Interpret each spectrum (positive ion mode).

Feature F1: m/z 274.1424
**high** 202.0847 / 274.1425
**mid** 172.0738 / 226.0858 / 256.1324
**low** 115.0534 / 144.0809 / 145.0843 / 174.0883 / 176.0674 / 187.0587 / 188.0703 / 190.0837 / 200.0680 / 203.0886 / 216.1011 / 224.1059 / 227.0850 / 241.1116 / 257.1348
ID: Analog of Ribalinine (Cn1c2c(c(=O)c3ccccc31)CC(O)C(C)(C)O2); mass difference +14.0157, +CH2. Formula C16H19NO3, [M+H]+. The link is tentative. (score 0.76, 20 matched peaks). RT 113 s.
Peak assignments: 115.0534: C9H7+; 144.0809: C10H10N+; 172.0738: C11H10NO+; 174.0883: C11H12NO+; 176.0674: C10H10NO2+ (C6H10O lost); 188.0703: C11H10NO2+ (C5H10O lost); 190.0837: C11H12NO2+ (C5H8O lost); 200.0680: C12H10NO2+ (C4H10O lost); 202.0847: C12H12NO2+ (C4H8O lost); 216.1011: C13H14NO2+ (C3H6O lost); 224.1059: C15H14NO+ (CH6O2 lost); 226.0858: C14H12NO2+ (C2H8O lost); 256.1324: C16H18NO2+ (H2O lost); 274.1425: precursor

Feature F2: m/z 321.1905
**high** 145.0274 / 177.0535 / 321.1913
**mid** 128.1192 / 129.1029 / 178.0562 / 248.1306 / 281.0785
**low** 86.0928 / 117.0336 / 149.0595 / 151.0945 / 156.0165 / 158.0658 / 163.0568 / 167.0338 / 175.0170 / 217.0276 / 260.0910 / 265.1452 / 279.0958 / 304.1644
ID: Ion C16H25N4O3+, likely [M+H]+ of C16H24N4O3; structure open. Class: Cinnamic acids and derivatives. Estimated probability 0.93. RT 114 s.
Peak assignments: 129.1029: C6H13N2O+; 145.0274: C9H5O2+; 149.0595: C9H9O2+; 177.0535: C10H9O3+; 304.1644: C16H22N3O3+ (NH3 lost); 321.1913: precursor
Ranked candidates for C16H24N4O3 [M+H]+: CN=C(N)NCCCCNC(=O)C=Cc1ccc(O)c(OC)c1 (in silico) 0.20; other 0.80

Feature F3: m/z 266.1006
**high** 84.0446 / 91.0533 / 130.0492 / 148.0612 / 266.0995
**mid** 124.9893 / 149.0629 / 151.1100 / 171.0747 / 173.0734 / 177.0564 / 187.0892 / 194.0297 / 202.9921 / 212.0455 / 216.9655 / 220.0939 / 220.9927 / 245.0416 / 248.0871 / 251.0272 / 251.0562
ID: Ion C13H16NO5+, likely [M+H]+ of C13H15NO5; structure open. Class: Carboxylic acids and derivatives. Estimated probability 0.98. RT 115 s.
Peak assignments: 84.0446: C4H6NO+; 91.0533: C7H7+; 130.0492: C5H8NO3+; 148.0612: C5H10NO4+; 151.1100: C10H15O+; 220.0939: C12H14NO3+ (CH2O2 lost); 248.0871: C13H14NO4+ (H2O lost); 266.0995: precursor
Ranked candidates for C13H15NO5 [M+H]+: N-Phenylacetylglutamic acid, O=C(O)CCC(NC(=O)Cc1ccccc1)C(=O)O 0.26; other 0.74

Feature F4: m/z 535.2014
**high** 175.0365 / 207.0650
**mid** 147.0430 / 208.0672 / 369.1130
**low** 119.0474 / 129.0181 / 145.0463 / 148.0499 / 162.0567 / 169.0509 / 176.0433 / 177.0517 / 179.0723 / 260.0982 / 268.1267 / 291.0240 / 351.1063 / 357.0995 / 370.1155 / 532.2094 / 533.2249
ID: Ion C23H35O14+, likely [M+H]+ of C23H34O14; structure open. Class: Fatty Acyls. Estimated probability 0.96. RT 118 s.
Peak assignments: 147.0430: C9H7O2+; 175.0365: C10H7O3+; 207.0650: C11H11O4+; 369.1130: C17H21O9+
Ranked candidates for C23H34O14 [M+H]+: COc1cc(C=CC(=O)OCC2OC(OCC(O)C(O)C(O)C(C)O)C(O)C(O)C2O)cc(OC)c1O (in silico) 0.20; other 0.80

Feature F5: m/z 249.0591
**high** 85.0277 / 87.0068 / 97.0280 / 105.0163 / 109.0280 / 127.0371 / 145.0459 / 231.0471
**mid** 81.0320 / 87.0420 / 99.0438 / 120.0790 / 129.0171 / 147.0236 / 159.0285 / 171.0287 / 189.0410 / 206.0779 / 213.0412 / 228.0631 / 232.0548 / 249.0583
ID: The ion is C9H13O8+. Possibly formed in the source. Estimated probability 0.99. RT 121 s.
Peak assignments: 81.0320: C5H5O+; 85.0277: C4H5O2+; 87.0068: C3H3O3+; 87.0420: C4H7O2+; 97.0280: C5H5O2+; 99.0438: C5H7O2+; 105.0163: C3H5O4+; 109.0280: C6H5O2+; 127.0371: C6H7O3+; 129.0171: C5H5O4+; 159.0285: C6H7O5+ (C3H6O3 lost); 171.0287: C7H7O5+ (C2H6O3 lost); 231.0471: C9H11O7+ (H2O lost); 249.0583: precursor

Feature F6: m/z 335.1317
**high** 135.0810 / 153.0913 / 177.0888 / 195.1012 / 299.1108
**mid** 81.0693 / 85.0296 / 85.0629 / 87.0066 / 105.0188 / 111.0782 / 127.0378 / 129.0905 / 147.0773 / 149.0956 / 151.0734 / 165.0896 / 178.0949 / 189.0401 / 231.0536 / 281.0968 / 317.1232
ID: The ion is C14H23O9+. This ion alone may not settle the call. Estimated probability 0.95. RT 122 s.
Peak assignments: 81.0693: C6H9+; 85.0296: C4H5O2+; 85.0629: C5H9O+; 87.0066: C3H3O3+; 105.0188: C3H5O4+; 111.0782: C7H11O+; 127.0378: C6H7O3+; 129.0905: C7H13O2+; 135.0810: C9H11O+; 149.0956: C10H13O+; 151.0734: C9H11O2+; 153.0913: C9H13O2+; 165.0896: C10H13O2+; 177.0888: C11H13O2+; 189.0401: C7H9O6+; 195.1012: C11H15O3+; 281.0968: C14H17O6+ (3 H2O lost); 299.1108: C14H19O7+ (2 H2O lost); 317.1232: C14H21O8+ (H2O lost)

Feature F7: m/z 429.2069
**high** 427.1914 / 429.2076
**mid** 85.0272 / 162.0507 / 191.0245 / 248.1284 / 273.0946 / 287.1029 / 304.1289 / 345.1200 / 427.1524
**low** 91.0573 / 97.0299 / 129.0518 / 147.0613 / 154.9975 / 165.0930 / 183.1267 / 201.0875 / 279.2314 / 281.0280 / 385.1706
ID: Unknown. RT 128 s.

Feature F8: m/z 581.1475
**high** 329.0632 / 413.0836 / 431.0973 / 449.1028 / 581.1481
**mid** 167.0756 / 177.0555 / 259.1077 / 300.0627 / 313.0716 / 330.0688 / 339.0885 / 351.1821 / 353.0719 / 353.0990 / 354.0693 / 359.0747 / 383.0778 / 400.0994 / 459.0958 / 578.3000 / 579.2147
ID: The ion is C26H29O15+. Estimated probability 0.99. RT 129 s.
Peak assignments: 259.1077: C19H15O+; 329.0632: C17H13O7+; 339.0885: C12H19O11+; 353.0719: C12H17O12+; 353.0990: C20H17O6+; 359.0747: C18H15O8+; 413.0836: C21H17O9+; 449.1028: C21H21O11+; 581.1481: precursor

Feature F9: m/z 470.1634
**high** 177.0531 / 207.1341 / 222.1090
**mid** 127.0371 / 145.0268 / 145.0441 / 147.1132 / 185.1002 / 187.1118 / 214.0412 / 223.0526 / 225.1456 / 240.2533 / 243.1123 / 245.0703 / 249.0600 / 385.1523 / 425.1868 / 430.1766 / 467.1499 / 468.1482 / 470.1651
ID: Unknown. RT 129 s.

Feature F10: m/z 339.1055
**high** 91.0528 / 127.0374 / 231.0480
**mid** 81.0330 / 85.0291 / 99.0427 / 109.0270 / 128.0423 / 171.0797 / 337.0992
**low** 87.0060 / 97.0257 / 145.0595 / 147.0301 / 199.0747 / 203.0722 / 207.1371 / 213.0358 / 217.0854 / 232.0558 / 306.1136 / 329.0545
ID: The ion is C16H19O8+. Estimated probability 0.95. RT 129 s.
Peak assignments: 81.0330: C5H5O+; 85.0291: C4H5O2+; 87.0060: C3H3O3+; 91.0528: C7H7+; 99.0427: C5H7O2+; 109.0270: C6H5O2+; 127.0374: C6H7O3+; 171.0797: C12H11O+; 199.0747: C13H11O2+; 213.0358: C9H9O6+; 231.0480: C9H11O7+
Ranked candidates for C16H20O9 [M+H-H2O]+: O=C(O)CC(=O)OCC1OC(OCc2ccccc2)C(O)C(O)C1O 0.30; other 0.70

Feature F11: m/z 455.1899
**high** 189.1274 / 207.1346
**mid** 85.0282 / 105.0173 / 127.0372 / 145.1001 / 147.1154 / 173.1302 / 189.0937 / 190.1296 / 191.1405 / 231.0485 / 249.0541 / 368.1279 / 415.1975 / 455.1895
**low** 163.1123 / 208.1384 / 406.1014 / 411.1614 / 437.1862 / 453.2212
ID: The ion is C22H31O10+. Estimated probability 0.99. RT 131 s.
Peak assignments: 85.0282: C4H5O2+; 105.0173: C3H5O4+; 127.0372: C6H7O3+; 145.1001: C11H13+; 147.1154: C11H15+; 163.1123: C11H15O+; 173.1302: C13H17+; 189.1274: C13H17O+; 191.1405: C13H19O+; 207.1346: C13H19O2+; 231.0485: C9H11O7+; 249.0541: C16H9O3+; 411.1614: C20H27O9+ (C2H4O lost); 455.1895: precursor

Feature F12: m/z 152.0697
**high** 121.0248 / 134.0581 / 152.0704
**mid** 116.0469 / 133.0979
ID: Ion C8H10NO2+, likely [M+H]+ of C8H9NO2; structure open. Estimated probability 1.00. RT 136 s.
Peak assignments: 116.0469: C8H6N+ (2 H2O lost); 134.0581: C8H8NO+ (H2O lost); 152.0704: precursor
Ranked candidates for C8H9NO2 [M+H]+: N-Methylanthranilic Acid, CNc1ccccc1C(=O)O 0.16; 2-Amino-3-methylbenzoic acid, Cc1cccc(C(=O)O)c1N 0.07; other 0.77

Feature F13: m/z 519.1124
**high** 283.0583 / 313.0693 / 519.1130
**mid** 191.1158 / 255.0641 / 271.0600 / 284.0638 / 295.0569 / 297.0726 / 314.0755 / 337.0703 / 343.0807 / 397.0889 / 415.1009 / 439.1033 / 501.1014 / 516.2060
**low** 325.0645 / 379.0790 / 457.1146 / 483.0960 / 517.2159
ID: Ion C24H23O13+, likely [M+H]+ of C24H22O13; structure open. Estimated probability 0.93. RT 157 s.
Peak assignments: 255.0641: C15H11O4+; 271.0600: C15H11O5+; 283.0583: C16H11O5+; 295.0569: C17H11O5+; 297.0726: C17H13O5+; 313.0693: C17H13O6+; 325.0645: C18H13O6+; 343.0807: C18H15O7+; 379.0790: C21H15O7+; 397.0889: C21H17O8+; 415.1009: C21H19O9+; 439.1033: C23H19O9+ (CH4O4 lost); 457.1146: C23H21O10+ (CH2O3 lost); 501.1014: C24H21O12+ (H2O lost); 519.1130: precursor

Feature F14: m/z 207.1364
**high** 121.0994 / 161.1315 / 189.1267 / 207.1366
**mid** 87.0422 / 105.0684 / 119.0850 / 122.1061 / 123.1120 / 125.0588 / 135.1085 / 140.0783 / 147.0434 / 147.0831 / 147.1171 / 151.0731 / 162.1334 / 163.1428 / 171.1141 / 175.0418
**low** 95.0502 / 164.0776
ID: The ion is C13H19O2+. Estimated probability 0.99. RT 159 s.
Peak assignments: 87.0422: C4H7O2+; 95.0502: C6H7O+; 105.0684: C8H9+; 119.0850: C9H11+ (C4H8O2 lost); 121.0994: C9H13+ (C4H6O2 lost); 125.0588: C7H9O2+ (C6H10 lost); 147.1171: C11H15+ (C2H4O2 lost); 151.0731: C9H11O2+ (C4H8 lost); 161.1315: C12H17+ (CH2O2 lost); 171.1141: C13H15+ (2 H2O lost); 189.1267: C13H17O+ (H2O lost); 207.1366: precursor

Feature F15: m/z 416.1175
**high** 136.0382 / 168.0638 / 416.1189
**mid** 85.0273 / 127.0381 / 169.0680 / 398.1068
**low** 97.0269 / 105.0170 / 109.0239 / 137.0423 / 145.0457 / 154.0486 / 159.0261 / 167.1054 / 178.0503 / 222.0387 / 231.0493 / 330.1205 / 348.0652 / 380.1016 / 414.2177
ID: Ion C17H22NO11+, likely [M+H]+ of C17H21NO11; structure open. Estimated probability 0.97. RT 159 s.
Peak assignments: 85.0273: C4H5O2+; 97.0269: C5H5O2+; 105.0170: C3H5O4+; 127.0381: C6H7O3+; 136.0382: C7H6NO2+; 154.0486: C7H8NO3+; 159.0261: C6H7O5+; 167.1054: C10H15O2+; 168.0638: C8H10NO3+; 178.0503: C9H8NO3+; 222.0387: C10H8NO5+; 231.0493: C9H11O7+; 398.1068: C17H20NO10+ (H2O lost); 416.1189: precursor

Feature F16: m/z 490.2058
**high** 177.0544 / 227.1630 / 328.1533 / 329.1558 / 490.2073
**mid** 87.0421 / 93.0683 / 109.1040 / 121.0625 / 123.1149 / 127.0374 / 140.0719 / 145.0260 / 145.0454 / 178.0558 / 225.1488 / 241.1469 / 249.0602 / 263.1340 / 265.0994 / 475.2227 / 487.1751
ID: Ion C25H32NO9+, likely [M+H]+ of C25H31NO9; structure open. Estimated probability 0.91. RT 163 s.
Peak assignments: 87.0421: C4H7O2+; 93.0683: C7H9+; 121.0625: C8H9O+; 123.1149: C9H15+; 127.0374: C6H7O3+; 145.0260: C9H5O2+; 177.0544: C10H9O3+; 225.1488: C13H21O3+; 227.1630: C13H23O3+; 249.0602: C9H13O8+; 265.0994: C21H13+; 328.1533: C19H22NO4+; 490.2073: precursor

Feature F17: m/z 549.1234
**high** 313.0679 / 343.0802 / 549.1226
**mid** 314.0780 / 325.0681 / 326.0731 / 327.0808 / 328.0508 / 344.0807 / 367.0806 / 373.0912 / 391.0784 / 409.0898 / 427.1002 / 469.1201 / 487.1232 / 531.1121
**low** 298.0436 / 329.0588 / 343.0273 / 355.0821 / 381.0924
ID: Ion C25H25O14+, likely [M+H]+ of C25H24O14; structure open. Estimated probability 0.96. RT 165 s.
Peak assignments: 313.0679: C17H13O6+; 325.0681: C18H13O6+; 327.0808: C18H15O6+; 343.0273: C13H11O11+; 343.0802: C18H15O7+; 373.0912: C19H17O8+; 381.0924: C21H17O7+; 391.0784: C22H15O7+; 487.1232: C24H23O11+ (CH2O3 lost); 531.1121: C25H23O13+ (H2O lost); 549.1226: precursor

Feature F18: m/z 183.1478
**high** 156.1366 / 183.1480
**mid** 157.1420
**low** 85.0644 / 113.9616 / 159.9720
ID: Ion C10H19N2O+, likely [M+H]+ of C10H18N2O; structure open. Estimated probability 0.96. RT 172 s.
Peak assignments: 156.1366: C9H18NO+ (HCN lost); 183.1480: precursor

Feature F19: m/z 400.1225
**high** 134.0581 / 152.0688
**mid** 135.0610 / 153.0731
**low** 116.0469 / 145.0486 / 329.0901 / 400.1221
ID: Ion C17H22NO10+, likely [M+H]+ of C17H21NO10; structure open. Estimated probability 0.95. RT 176 s.
Peak assignments: 134.0581: C8H8NO+; 152.0688: C8H10NO2+; 400.1221: precursor
Ranked candidates for C17H21NO10 [M+H]+: CNc1ccccc1C(=O)OC1OC(COC(=O)CC(=O)O)C(O)C(O)C1O (in silico) 0.14; other 0.86

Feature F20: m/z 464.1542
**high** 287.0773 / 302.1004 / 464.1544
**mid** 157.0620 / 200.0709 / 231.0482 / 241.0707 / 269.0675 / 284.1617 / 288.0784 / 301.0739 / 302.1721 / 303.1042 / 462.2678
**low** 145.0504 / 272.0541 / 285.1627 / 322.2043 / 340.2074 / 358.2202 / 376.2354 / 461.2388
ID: Ion C22H26NO10+, likely [M+H]+ of C22H25NO10; structure open. Class: Quinolines and derivatives. Estimated probability 0.93. RT 186 s.
Peak assignments: 157.0620: C11H9O+; 200.0709: C12H10NO2+; 231.0482: C9H11O7+; 241.0707: C11H13O6+; 272.0541: C14H10NO5+; 284.1617: C18H22NO2+; 302.1004: C16H16NO5+; 302.1721: C18H24NO3+; 464.1544: precursor

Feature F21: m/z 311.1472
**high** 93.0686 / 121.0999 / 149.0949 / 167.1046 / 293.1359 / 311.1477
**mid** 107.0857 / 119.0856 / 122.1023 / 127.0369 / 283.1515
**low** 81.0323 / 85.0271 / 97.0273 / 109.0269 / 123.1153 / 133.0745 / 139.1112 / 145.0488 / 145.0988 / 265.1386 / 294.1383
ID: The ion is C16H23O6+. Possibly formed in the source. Estimated probability 1.00. RT 187 s.
Peak assignments: 85.0271: C4H5O2+; 93.0686: C7H9+; 97.0273: C5H5O2+; 107.0857: C8H11+; 119.0856: C9H11+; 121.0999: C9H13+; 127.0369: C6H7O3+; 139.1112: C9H15O+; 145.0488: C6H9O4+; 149.0949: C10H13O+; 167.1046: C10H15O2+; 265.1386: C15H21O4+ (CH2O2 lost); 283.1515: C15H23O5+ (CO lost); 293.1359: C16H21O5+ (H2O lost); 311.1477: precursor

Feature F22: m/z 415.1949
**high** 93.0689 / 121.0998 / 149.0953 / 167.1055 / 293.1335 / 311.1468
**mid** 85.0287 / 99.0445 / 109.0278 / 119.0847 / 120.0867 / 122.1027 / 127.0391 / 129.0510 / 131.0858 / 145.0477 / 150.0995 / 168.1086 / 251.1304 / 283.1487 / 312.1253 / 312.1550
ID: The ion is C20H31O9+. Estimated probability 0.99. RT 188 s.
Peak assignments: 85.0287: C4H5O2+; 93.0689: C7H9+; 99.0445: C5H7O2+; 109.0278: C6H5O2+; 119.0847: C9H11+; 121.0998: C9H13+; 127.0391: C6H7O3+; 131.0858: C10H11+; 145.0477: C6H9O4+; 149.0953: C10H13O+; 167.1055: C10H15O2+; 283.1487: C15H23O5+; 293.1335: C16H21O5+; 311.1468: C16H23O6+

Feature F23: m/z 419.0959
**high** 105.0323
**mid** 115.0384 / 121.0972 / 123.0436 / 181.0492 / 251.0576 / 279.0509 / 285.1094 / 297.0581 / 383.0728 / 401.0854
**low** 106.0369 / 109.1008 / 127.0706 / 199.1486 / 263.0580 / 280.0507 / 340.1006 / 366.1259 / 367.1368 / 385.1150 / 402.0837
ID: The ion is C20H19O10+. Class: Organooxygen compounds. Estimated probability 0.99. RT 194 s.
Peak assignments: 105.0323: C7H5O+; 109.1008: C8H13+; 115.0384: C5H7O3+; 123.0436: C7H7O2+; 181.0492: C9H9O4+; 279.0509: C13H11O7+; 285.1094: C17H17O4+; 297.0581: C13H13O8+; 383.0728: C20H15O8+ (2 H2O lost); 401.0854: C20H17O9+ (H2O lost)

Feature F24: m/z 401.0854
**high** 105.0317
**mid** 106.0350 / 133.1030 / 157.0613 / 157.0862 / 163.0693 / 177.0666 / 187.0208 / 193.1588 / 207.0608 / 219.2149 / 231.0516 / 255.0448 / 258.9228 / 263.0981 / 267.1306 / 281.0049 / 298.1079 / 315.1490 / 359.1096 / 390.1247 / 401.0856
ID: The ion is C20H17O9+. This ion alone may not settle the call. Estimated probability 0.97. RT 194 s.
Peak assignments: 105.0317: C7H5O+; 177.0666: C14H9+; 187.0208: C7H7O6+; 401.0856: precursor

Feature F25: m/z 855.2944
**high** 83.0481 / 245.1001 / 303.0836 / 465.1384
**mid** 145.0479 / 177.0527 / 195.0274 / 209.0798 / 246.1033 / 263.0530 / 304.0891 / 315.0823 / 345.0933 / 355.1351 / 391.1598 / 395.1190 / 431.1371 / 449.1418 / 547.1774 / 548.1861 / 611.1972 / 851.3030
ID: Ion C39H51O21+, likely [M+H]+ of C39H50O21; structure open. Estimated probability 0.93. RT 207 s.
Peak assignments: 83.0481: C5H7O+; 145.0479: C6H9O4+; 177.0527: C10H9O3+; 195.0274: C9H7O5+; 209.0798: C11H13O4+; 245.1001: C11H17O6+; 263.0530: C13H11O6+; 303.0836: C16H15O6+; 315.0823: C17H15O6+; 345.0933: C18H17O7+; 355.1351: C17H23O8+; 391.1598: C17H27O10+; 395.1190: C15H23O12+

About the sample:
Species: Citrus sinensis
MS platform: maXis 4G
Preparation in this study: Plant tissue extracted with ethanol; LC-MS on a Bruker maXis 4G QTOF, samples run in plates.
Genotype: rootstock: Swingle
Hlb disease rating: 5
Material: Budwood
Strain: Valencia
Study: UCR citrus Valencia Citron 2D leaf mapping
